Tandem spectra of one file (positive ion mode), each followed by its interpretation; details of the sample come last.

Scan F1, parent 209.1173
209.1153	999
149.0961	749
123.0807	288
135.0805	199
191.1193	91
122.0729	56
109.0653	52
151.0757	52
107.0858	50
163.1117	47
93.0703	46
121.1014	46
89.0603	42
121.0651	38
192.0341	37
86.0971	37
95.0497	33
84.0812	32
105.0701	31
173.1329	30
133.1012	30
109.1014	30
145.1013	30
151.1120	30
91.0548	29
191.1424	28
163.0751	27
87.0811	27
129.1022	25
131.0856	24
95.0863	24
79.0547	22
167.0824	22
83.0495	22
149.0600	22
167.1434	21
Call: Not annotated. tR 2.1 min.

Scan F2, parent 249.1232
249.1246	999	precursor
231.1134	359	C13H15N2O2+ (H2O lost)
231.1505	114
135.0805	72
203.1188	46	C12H15N2O+ (CH2O2 lost)
232.1334	30
191.1073	29	C12H15O2+ (CH2N2O lost)
86.0970	28	C5H12N+
216.0895	27
161.0798	23
81.0705	23	C6H9+
149.0961	23
109.0652	22	C7H9O+
189.1037	20
231.0807	20
113.0602	20	C6H9O2+
119.0859	19	C9H11+
205.1333	17	C12H17N2O+ (CO2 lost)
83.0498	16	C5H7O+
123.0807	16
110.0717	15
151.0756	15	C9H11O2+ (C4H6N2O lost)
156.0768	15
189.1283	15
232.0974	14	C13H14NO3+ (NH3 lost)
188.0946	14
221.1300	14
109.0290	14
79.0549	14
204.1029	14
127.0758	14
97.0654	13
145.1017	13
107.0862	13
91.0549	13
93.0706	13
Call: The ion is C13H17N2O3+. (p = 0.98). tR 2.1 min.

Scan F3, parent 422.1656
126.0552	999	C6H8NO2+
138.0551	770	C7H8NO2+
127.0393	740	C6H7O3+
187.0601	538	C8H11O5+
144.0656	499	C6H10NO3+
186.0761	474	C8H12NO4+
84.0450	437	C4H6NO+
204.0868	330	C8H14NO5+
99.0445	293	C5H7O2+
155.0338	206	C7H7O4+
168.0658	181	C8H10NO3+
98.0605	151	C5H8NO+
159.0654	149	C7H11O4+
111.0443	130	C6H7O2+
96.0450	126	C5H6NO+
422.1606	109
169.0498	98	C8H9O4+
85.0291	93	C4H5O2+
117.0548	64	C5H9O3+
97.0289	62	C5H5O2+
129.1027	59
404.1432	57
141.0549	55	C7H9O3+
81.0342	47	C5H5O+
84.0814	45	C5H10N+
108.0448	42	C6H6NO+
104.1076	40	C5H14NO+
113.0235	39
110.0604	38
120.0812	36
129.0373	36
157.0502	35
109.0293	35
86.0972	33
150.0551	33
129.0546	32
Call: The ion is C17H28NO11+. Likely class: Organooxygen compounds. (p = 1.00). tR 2.1 min.

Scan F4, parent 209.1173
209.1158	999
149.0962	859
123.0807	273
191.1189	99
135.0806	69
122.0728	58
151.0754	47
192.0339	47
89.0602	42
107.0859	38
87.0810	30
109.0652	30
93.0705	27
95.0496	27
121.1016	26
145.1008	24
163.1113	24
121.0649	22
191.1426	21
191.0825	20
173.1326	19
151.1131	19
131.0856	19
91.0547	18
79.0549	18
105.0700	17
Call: No confident match or formula. tR 2.2 min.

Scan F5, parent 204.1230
109.0652	999	C7H9O+ (C2H9NO3 lost)
169.0859	873	C9H13O3+ (H2O + NH3 lost)
154.0863	348	C8H12NO2+ (CH6O2 lost)
126.0915	326
141.0910	326	C8H13O2+ (CH5NO2 lost)
123.0807	294
129.0548	270	C6H9O3+ (C3H9NO lost)
81.0705	236	C6H9+
127.0755	176	C7H11O2+ (C2H7NO2 lost)
138.0551	141
204.1221	137	precursor
126.0551	130
187.0967	129	C9H15O4+ (NH3 lost)
111.0443	123	C6H7O2+ (C3H11NO2 lost)
151.0755	102	C9H11O2+ (2 H2O + NH3 lost)
129.0912	91	C7H13O2+ (C2H5NO2 lost)
84.0450	82
120.0812	72
99.0809	71	C6H11O+
97.0652	69	C6H9O+
172.0970	68	C8H14NO3+ (CH4O lost)
101.0603	60	C5H9O2+
144.0657	60
83.0499	57	C5H7O+
84.0814	57
95.0861	50	C7H11+
158.1174	49	C8H16NO2+ (CH2O2 lost)
112.0762	48
96.0449	46
88.0762	46
79.0551	42	C6H7+
98.0604	41
86.0969	41
176.0702	39
144.1024	34
111.0679	33
Call: The ion is C9H18NO4+. (p = 1.00). tR 2.3 min.

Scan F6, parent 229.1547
116.0709	999	C5H10NO2+
86.0970	648	C5H12N+
229.1553	294	precursor
123.0807	184
107.0263	155
137.0961	86
109.0652	57	C7H9O+
151.0756	55	C9H11O2+ (C2H10N2O lost)
165.0913	52	C10H13O2+ (CH8N2O lost)
107.0859	48	C8H11+
95.0862	47	C7H11+
169.0858	41	C9H13O3+ (C2H8N2 lost)
81.0706	38
84.0814	38
193.0856	38
119.0860	37
137.0600	34
121.1012	31
111.0443	31
95.0495	31
93.0705	29
105.0703	29
129.1021	28
165.0545	28
181.0970	27
91.0546	27
97.0653	26
145.0752	23
109.1015	23
147.1142	22
130.0867	22
147.0804	21
183.1494	20
79.0550	20
153.0548	20
Call: C11H21N2O3+; most likely C11H20N2O3 as [M+H]+. No structure assigned. Likely class: Carboxylic acids and derivatives. (p = 0.99). tR 2.3 min.

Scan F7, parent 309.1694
123.0807	999
109.0652	318	C7H9O+
169.0860	303	C9H13O3+
291.1339	101
86.0971	57
81.0705	56	C6H9+
127.0756	47	C7H11O2+
141.0911	44	C8H13O2+
292.1166	41
84.0814	40
273.1229	39
291.0978	38
111.0444	36
263.1391	27
279.1465	25
247.1441	24
129.1022	24
146.0812	23
187.0965	23
124.0761	22
246.1121	20
Call: The ion is C17H25O5+. (p = 0.98). tR 2.3 min.

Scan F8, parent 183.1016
123.0807	999
95.0860	323	C7H11+ (C3H4O3 lost)
137.0961	135
119.0858	99	C9H11+ (CH2O2 + H2O lost)
127.0577	77
113.9640	75
165.0910	67	C10H13O2+ (H2O lost)
183.1015	59	precursor
87.0269	58
137.0598	44	C8H9O2+ (C2H6O lost)
109.1016	43	C8H13+ (C2H2O3 lost)
121.1014	43
93.0704	39
147.0805	34
81.0705	30
109.0652	30
125.0600	26
131.9743	23
Call: C10H15O3+; most likely C10H14O3 as [M+H]+. No structure assigned. (p = 0.87). tR 2.5 min.

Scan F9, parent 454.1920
126.0551	999	C6H8NO2+
84.0450	364	C4H6NO+
204.0866	304	C8H14NO5+
127.0392	276	C6H7O3+
187.0601	224	C8H11O5+
99.0446	101	C5H7O2+
138.0550	98	C7H8NO2+
186.0762	96	C8H12NO4+
155.0338	72	C7H7O4+
159.0652	66	C7H11O4+
144.0655	57	C6H10NO3+
111.0444	47	C6H7O2+
168.0655	42	C8H10NO3+
169.0495	31
141.0549	31
85.0291	28
96.0449	24
98.0606	21
Call: The ion is C18H32NO12+. Likely class: Organooxygen compounds. (p = 1.00). tR 2.5 min.

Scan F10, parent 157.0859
97.0652	999	C6H9O+ (C2H4O2 lost)
111.0807	386	C7H11O+ (CH2O2 lost)
93.0704	191	C7H9+ (CH2O2 + H2O lost)
139.0753	128	C8H11O2+ (H2O lost)
95.0860	74	C7H11+ (CH2O3 lost)
99.0444	35
79.0548	34
115.0757	29
157.0861	29	precursor
91.0547	24
95.0496	20
121.0650	20
Call: C8H13O3+; most likely C8H12O3 as [M+H]+. No structure assigned. Likely class: Lactones. (p = 0.92). tR 2.6 min.
Candidates for C8H12O3 [M+H]+, with the chance of each: 4-(3-oxobutyl)oxolan-2-one, CC(=O)CCC1COC(=O)C1 (0.14); 5-(3-oxobutyl)oxolan-2-one, CC(=O)CCC1CCC(=O)O1 (0.07); 5,5-dimethyl-3,3a,6,6a-tetrahydrofuro[3,2-b]furan-2-one, CC1(C)CC2OC(=O)CC2O1 (0.06); not listed (0.73)

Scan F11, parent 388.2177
239.1489	999	C10H23O6+
89.0603	847	C4H9O2+
133.0860	688
177.1122	128	C8H17O4+
371.2279	81
195.1230	73	C8H19O5+
151.0964	41	C6H15O4+
86.0970	32
353.1238	32
335.1120	27
87.0447	27
104.1073	24
254.0670	23
307.1169	22
84.0814	22
Call: C15H34NO10+; most likely C15H30O10 as [M+NH4]+. No structure assigned. (p = 0.94). tR 2.6 min.

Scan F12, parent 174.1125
97.0652	999	C6H9O+ (C2H7NO2 lost)
146.0600	285
111.0807	170	C7H11O+ (CH5NO2 lost)
139.0753	122	C8H11O2+ (H2O + NH3 lost)
157.0858	91	C8H13O3+ (NH3 lost)
93.0703	27
115.0756	24
Call: C8H16NO3+; most likely C8H12O3 as [M+NH4]+. No structure assigned. (p = 0.93). tR 2.6 min.

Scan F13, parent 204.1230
109.0651	999	C7H9O+ (C2H9NO3 lost)
169.0858	672	C9H13O3+ (H2O + NH3 lost)
123.0806	249
81.0704	147	C6H9+
141.0910	101	C8H13O2+ (CH5NO2 lost)
111.0443	82	C6H7O2+ (C3H11NO2 lost)
127.0754	63	C7H11O2+ (C2H7NO2 lost)
79.0549	27
138.0549	24
187.0967	24
151.0753	24
99.0808	23
126.0552	21
Call: The ion is C9H18NO4+. Likely class: Lactones. (p = 1.00). tR 2.6 min.

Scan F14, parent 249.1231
231.1130	999	C13H15N2O2+ (H2O lost)
249.1234	979	precursor
135.0805	173
203.1185	92	C12H15N2O+ (CH2O2 lost)
232.0968	72	C13H14NO3+ (NH3 lost)
216.0895	68
231.1491	64
161.0791	56
188.0940	40
214.0866	34
86.0970	33
160.0757	32
158.0964	31
149.0963	30
178.1066	29
172.0756	28
113.0599	25
189.1268	24
144.0809	24
123.0806	22
109.0651	22
191.1060	22
119.0859	20
189.1045	20
Call: The ion is C13H17N2O3+. (p = 1.00). tR 2.7 min.
Candidates for C13H16N2O3 [M+H]+, with the chance of each: CC1=C(N2CC2)C(=O)C(CCO)=C(N2CC2)C1=O (0.07); Cc1c(CO)c2c(n1C)C(=O)C=C(N(C)C)C2=O (0.07); not listed (0.86)

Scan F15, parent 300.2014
89.0602	999	C4H9O2+ (*CCOCCO)
133.0859	629
283.1748	477
177.1120	168
195.1225	40
239.1486	36
87.0446	20
Call: Best structure, with high confidence: Hexaethylene glycol, OCCOCCOCCOCCOCCOCCO (C12H26O7, [M+NH4]+). Likely class: Organooxygen compounds. (p = 0.95). tR 2.7 min.
Candidates for C12H26O7 [M+NH4]+, with the chance of each: Hexaethylene glycol, OCCOCCOCCOCCOCCOCCO (0.95); not listed (0.05)

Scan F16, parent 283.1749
89.0602	999	C4H9O2+ (*CCOCCO)
133.0860	474
283.1761	109	precursor
177.1122	85	C8H17O4+ (*CCOCCOCCOCCO)
195.1227	21	C8H19O5+ (*OCCOCCOCCOCCO)
239.1490	20	C10H23O6+ (C2H4O lost)
87.0446	20	C4H7O2+
Call: Putatively Hexaethylene glycol (C12H26O7, [M+H]+): OCCOCCOCCOCCOCCOCCO. (Organic oxygen compounds > Organooxygen compounds) Possibly an in-source product of F15. tR 2.7 min.

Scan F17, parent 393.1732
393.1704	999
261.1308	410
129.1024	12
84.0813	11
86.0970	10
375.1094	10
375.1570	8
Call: Unknown. tR 2.7 min.

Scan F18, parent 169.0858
109.0651	999	C7H9O+ (C2H4O2 lost)
123.0806	443
81.0704	376	C6H9+ (C3H4O3 lost)
111.0443	126	C6H7O2+ (C3H6O lost)
79.0548	84	C6H7+ (C3H6O3 lost)
169.0855	74	precursor
127.0755	44	C7H11O2+ (C2H2O lost)
141.0910	36
151.0754	26	C9H11O2+ (H2O lost)
95.0860	24
154.0735	22
Call: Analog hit: Vanylglycol | COc1cc(C(O)CO)ccc1O | [M+H-H2O]+ | delta +2.0157 | +H2. (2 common, 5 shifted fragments) That gives C9H13O3+. Treat the relationship as a lead only. May be an in-source fragment of F13. tR 2.7 min.

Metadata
Source given for the study: environmental samples
Acquired on: Q Exactive
Extract: PPL solid-phase extraction
Material: seawater dissolved organic matter
Method: positive mode
Study: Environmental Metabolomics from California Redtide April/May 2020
